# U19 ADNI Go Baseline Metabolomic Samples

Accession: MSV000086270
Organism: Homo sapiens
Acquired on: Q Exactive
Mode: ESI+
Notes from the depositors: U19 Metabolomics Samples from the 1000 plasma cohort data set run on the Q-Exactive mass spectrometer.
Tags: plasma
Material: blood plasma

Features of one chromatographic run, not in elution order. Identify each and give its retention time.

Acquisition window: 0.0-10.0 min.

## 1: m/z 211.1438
67.0548 7 C5H7+
73.0083 3
80.9482 11
82.0656 12 C5H8N+
82.9455 7
84.0811 19 C5H10N+
88.0761 17 C4H10NO+
100.0760 5 C5H10NO+
110.1199 3
144.8161 3
150.1273 4 C10H16N+
153.1019 8 C8H13N2O+
165.1015 4 C9H13N2O+
165.1383 9 C10H17N2+
180.1386 3
183.1490 10 C10H19N2O+
185.1032 16
193.0972 5
193.1330 18 C11H17N2O+
211.1437 100 precursor
Interpretation: Composition C11H19N2O2+; not identified further. (p = 0.98). Retention time: 36 s.

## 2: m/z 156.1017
55.0549 3
67.0548 23 C5H7+
78.9975 7
93.0702 8 C7H9+
95.0858 28 C7H11+
97.0079 20
106.9921 40
111.0806 9 C7H11O+
111.9684 4
125.0025 49
139.0751 100 C8H11O2+
140.0784 10
156.1016 16 precursor
Interpretation: Composition C8H14NO2+; not identified further. (p = 0.98). Retention time: 129 s.

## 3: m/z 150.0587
56.0502 100 C3H6N+
57.0535 4
61.0113 33 C2H5S+
74.0242 5 C2H4NO2+
74.0606 8 C3H8NO+
84.0449 4 C4H6NO+
86.0604 9
86.9931 4
87.0267 10 C4H7S+
88.0397 6
90.9036 3
94.0655 3
100.0246 13
102.0552 31 C4H8NO2+
104.0531 97 C4H10NS+
105.0035 6
105.0563 6
110.0088 5
128.0191 29
133.0316 77 C5H9O2S+
134.0350 5
150.0590 12 precursor
Interpretation: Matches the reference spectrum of Methionine. Formula C5H11NO2S, ion [M+H]+, structure S(C)CCC(N)C(=O)O. Retention time: 17 s.

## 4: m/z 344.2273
68.9314 4
80.9485 11
82.9455 5
89.0601 100 C4H9O2+ (piece *CCOCCO)
90.9772 7
133.0858 68 C6H13O3+ (piece *CCOCCOCCO)
134.0894 5
157.9364 4
177.1124 9 C8H17O4+ (piece *CCOCCOCCOCCO)
207.8876 5
296.2401 5
327.2001 30
Interpretation: C14H30O8, seen as [M+NH4]+; assigned to heptaethylene glycol, OCCOCCOCCOCCOCCOCCOCCO. Likely class: Organooxygen compounds. (p = 0.94). Retention time: 130 s.
Chance of each structure for C14H30O8 [M+NH4]+: heptaethylene glycol, OCCOCCOCCOCCOCCOCCOCCO 94% | not listed 6%

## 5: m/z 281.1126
70.0293 5 C3H4NO+
88.0397 41 C3H6NO2+
91.0547 5 C7H7+ benzyl/tropylium
120.0808 100 C8H10N+ phenylalanine immonium
121.0840 11
131.0490 7 C9H7O+
140.0428 3
166.0860 83 C9H12NO2+
167.0893 10
172.0755 6 C11H10NO+
175.0864 27 C10H11N2O+
176.0894 5
182.0598 3 C12H8NO+
200.0703 32 C12H10NO2+
201.0738 4
217.0969 4 C12H13N2O2+
221.0917 20 C11H13N2O3+ (piece *C(N)C(O)=NC(Cc1ccccc1)C(=O)O)
235.1073 26 C12H15N2O3+
245.0913 3 C13H13N2O3+
246.0759 19 C13H12NO4+
247.0784 3
281.1124 10 precursor
Interpretation: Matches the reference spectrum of Asp-Phe. Formula C13H16N2O5, ion [M+H]+, structure NC(CC(=O)O)C(O)=NC(Cc1ccccc1)C(=O)O. Class: Organic acids and derivatives > Carboxylic acids and derivatives. Retention time: 63 s.

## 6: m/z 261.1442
62.9914 4
78.0378 4
80.9484 9
84.0448 36 C4H6NO+
86.0969 100 C5H12N+
87.1002 7
89.0730 4
130.0498 14 C5H8NO3+
132.1019 75 C6H14NO2+
133.1054 8
164.9201 11
193.8681 6
198.1122 11 C10H16NO3+
244.1175 17 C11H18NO5+
245.1204 6
251.9321 5
261.1446 13 precursor
Interpretation: gamma-Glutamylleucine, C11H20N2O5, [M+H]+, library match (level 2). SMILES CC(C)CC(N=C(O)CCC(N)C(=O)O)C(=O)O Stereochemistry is not determined. (Organic acids and derivatives > Carboxylic acids and derivatives). Retention time: 66 s.

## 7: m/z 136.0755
55.0550 3
55.9352 2
87.1003 4
91.0546 100 C7H7+
92.0499 3
92.0580 8
94.0404 2
108.0446 2
109.0650 3
110.0351 3
118.0653 4
119.0492 65 C8H7O+
120.0526 7
128.9507 6
136.0756 88 precursor
Interpretation: Composition C8H10NO+; not identified further. (p = 1.00). Retention time: 21 s.

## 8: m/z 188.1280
55.0549 6 C4H7+
67.0548 11 C5H7+
70.0657 10 C4H8N+
71.0498 9 C4H7O+
79.0547 8 C6H7+
83.0860 12 C6H11+
93.0703 8 C7H9+
97.1015 26 C7H13+
100.1124 5 C6H14N+
107.0858 38 C8H11+
111.0807 8 C7H11O+
114.0550 28 C5H8NO2+
124.1121 13 C8H14N+
125.0961 43 C8H13O+
135.0802 24 C9H11O+
142.0861 37 C7H12NO2+
142.1225 17 C8H16NO+
152.1070 8 C9H14NO+
153.0909 24 C9H13O2+
170.1173 100 C9H16NO2+
171.1209 9
171.1375 6
Interpretation: Composition C9H18NO3+; not identified further. (p = 0.97). Retention time: 149 s.

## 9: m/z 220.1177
57.0706 3 C4H9+
60.0451 3
72.0449 7 C3H6NO+
85.0653 6 C5H9O+
86.0968 3 C5H12N+
90.0553 100 C3H8NO2+
90.9770 5
91.0587 4
95.0494 3 C6H7O+
98.0239 6 C4H4NO2+
103.0756 8 C5H11O2+ (piece *C(O)C(C)(C)CO)
116.0343 17 C4H6NO3+ (piece *C(=O)NCCC(=O)O)
124.0757 11 C7H10NO+
142.0859 6 C7H12NO2+
160.0964 3 C7H14NO3+ (piece *CNC(=O)C(O)C(C)(C)CO)
166.0862 3 C9H12NO2+
175.0864 4
184.0966 20 C9H14NO3+
185.0999 3
202.1071 32 C9H16NO4+
203.1103 3
220.1176 42 precursor
Interpretation: C9H17NO5, seen as [M+H]+. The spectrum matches pantothenic acid, C(C)(C)(CO)C(O)C(=O)NCCC(=O)O (MSI level 2). Class: Organic oxygen compounds > Organooxygen compounds. Retention time: 33 s.

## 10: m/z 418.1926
72.0813 100 C4H10N+
84.0448 13 C4H6NO+
87.0557 7 C3H7N2O+
115.0502 15 C4H7N2O2+
118.0863 75 C5H12NO2+
129.1021 39 C6H13N2O+
133.0606 7 C4H9N2O3+
141.0657 8 C6H9N2O2+
169.0605 54 C7H9N2O3+
175.1075 50 C7H15N2O3+
181.0605 11 C8H9N2O3+
198.0870 38 C8H12N3O3+
226.0818 6 C9H12N3O4+
232.1284 16 C9H18N3O4+
238.0818 30 C10H12N3O4+
255.1082 21
283.1029 22 C11H15N4O5+
301.1136 8 C11H17N4O6+
354.1763 24 C15H24N5O5+
355.1800 7
382.1713 6 C16H24N5O6+
400.1821 7 C16H26N5O7+
Interpretation: C16H28N5O8+; most likely C16H27N5O8 as [M+H]+. No structure assigned. Likely class: Polypeptides. (p = 1.00). Retention time: 24 s.
Chance of each structure for C16H27N5O8 [M+H]+: CC(C)C(NC(=O)CNC(=O)CNC(=O)CNC(=O)C(N)CCC(=O)O)C(=O)O (in silico) 21% | not listed 79%

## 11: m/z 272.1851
58.0658 100 C3H8N+
59.0692 3
63.0277 3
81.0704 6 C6H9+
84.0811 7 C5H10N+
90.9772 4
115.0390 7 C5H7O3+
123.1169 27 C9H15+
124.1203 3
140.1431 10 C9H18N+
153.0283 9
208.9543 3
232.9853 43
272.1851 89 precursor
Interpretation: C14H26NO4+; most likely C14H25NO4 as [M+H]+. No structure assigned. (p = 0.99). Retention time: 133 s.
Chance of each structure for C14H25NO4 [M+H]+: CC1(C)CC(OC(=O)CCCC(=O)O)CC(C)(C)N1 40% | COC(=O)CCC(=O)OC1CC(C)(C)NC(C)(C)C1 32% | CC(CC(=O)OC1CC(C)(C)NC(C)(C)C1)C(=O)O 8% | not listed 20%

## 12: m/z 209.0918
74.0242 11 C2H4NO2+
94.0655 100 C6H8N+ (piece *c1ccccc1N)
95.0689 5
99.0080 12 C4H3O3+
104.0497 4 C7H6N+
118.0653 10 C8H8N+
120.0444 24 C7H6NO+ (piece *C(=O)c1ccccc1N)
129.0182 7
132.0443 4 C8H6NO+
136.0756 44 C8H10NO+ (piece *CC(=O)c1ccccc1N)
137.0790 4
146.0599 60 C9H8NO+
147.0631 9
150.0547 29 C8H8NO2+
151.0389 3
163.0863 9 C9H11N2O+
164.0704 8 C9H10NO2+
174.0547 31 C10H8NO2+
175.0583 4
192.0652 62 C10H10NO3+
193.0685 7
209.0919 5 precursor
Interpretation: Putatively Kynurenine (C10H12N2O3, [M+H]+): Nc1ccccc1C(=O)CC(N)C(=O)O. Retention time: 29 s.

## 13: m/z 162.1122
57.0342 1
58.0658 1
60.0815 19 C3H10N+
61.0848 1
62.9824 2
69.0341 1
84.9601 1
85.0288 7 C4H5O2+
98.0603 1
102.0916 6 C5H12NO+
103.0392 25 C4H7O3+
104.0425 1
120.0033 3
144.0654 1
162.1122 100 precursor
Interpretation: Composition C7H16NO3+; not identified further. (p = 1.00). Retention time: 16 s.

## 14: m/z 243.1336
56.0733 2
69.0705 10 C5H9+
83.0608 7 C4H7N2+
84.0448 19 C4H6NO+
97.0649 3
101.0713 4 C4H9N2O+
114.0913 9 C6H12NO+
129.0658 16 C5H9N2O2+
130.0497 100 C5H8NO3+
131.0531 7
147.0762 14 C5H11N2O3+
191.0368 2
226.1070 4 C11H16NO4+
236.2867 2
243.1335 4 precursor
Interpretation: C11H19N2O4+; most likely C11H18N2O4 as [M+H]+. No structure assigned. Likely class: Carboxylic acids and derivatives. (p = 0.74). Retention time: 122 s.

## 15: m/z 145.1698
58.0659 4
60.0813 4
69.0341 4
71.0497 4
72.0813 7 C4H10N+
84.0448 5
84.9601 17
87.0445 4
99.0444 9
100.0760 7
100.1123 100 C6H14N+
101.1156 10
102.9705 4
103.9558 7
115.0392 7
118.9672 5
121.9661 22
122.0193 34
123.9643 8
128.0192 10
128.0707 5
145.1693 4 precursor
Interpretation: C8H21N2+; most likely C8H20N2 as [M+H]+. No structure assigned. Likely class: Organonitrogen compounds. (p = 0.91). Retention time: 117 s.

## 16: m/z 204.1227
60.0815 18 C3H10N+ protonated trimethylamine
85.0288 100 C4H5O2+ acylcarnitine marker
86.0322 5
144.1017 3 C7H14NO2+
145.0493 14 C6H9O4+ (piece *CC(CC(=O)O)OC(C)=O)
151.0180 2
204.1227 38 precursor
Interpretation: Level 2: Acetylcarnitine | C9H18NO4 | [M]+ | C(C(=O)O)C(C[N+](C)(C)C)OC(C)=O Shorthand CAR 2:0. Retention time: 19 s.

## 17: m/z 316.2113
62.0606 6 C2H8NO+
81.0703 6 C6H9+
84.0813 3
90.9771 4
102.0916 100 C5H12NO+
103.0950 7
115.0391 4 C5H7O3+
123.1167 22 C9H15+
124.1202 5
128.1071 4
141.1823 2
264.8809 3
316.2113 35 precursor
Interpretation: C16H30NO5+; most likely C16H29NO5 as [M+H]+. No structure assigned. Likely class: Fatty Acyls. (p = 0.91). Retention time: 123 s.
Chance of each structure for C16H29NO5 [M+H]+: COC(=O)CCC(=O)OCCN1C(C)(C)CC(O)CC1(C)C 11% | CC1(C)CC(OC(=O)CCCC(=O)O)CC(C)(C)N1CCO (in silico) 3% | COC(=O)CCC(=O)OC1CC(C)(C)N(CCO)C(C)(C)C1 (in silico) 3% | not listed 83%

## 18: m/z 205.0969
118.0652 8 C8H8N+
132.0806 4 C9H10N+
144.0806 13 C10H10N+
146.0598 78 C9H8NO+
147.0630 9
159.0914 8 C10H11N2+
170.0597 4 C11H8NO+
188.0703 100 C11H10NO2+
189.0736 14
Interpretation: Neutral formula C11H12N2O2 ([M+H]+); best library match Tryptophan, SMILES NC(Cc1c[nH]c2ccccc12)C(=O)O. The spectrum does not separate it from O=C(O)CNCc1c[nH]c2ccccc12. Class: Organoheterocyclic compounds / Indoles and derivatives. Retention time: 58 s.
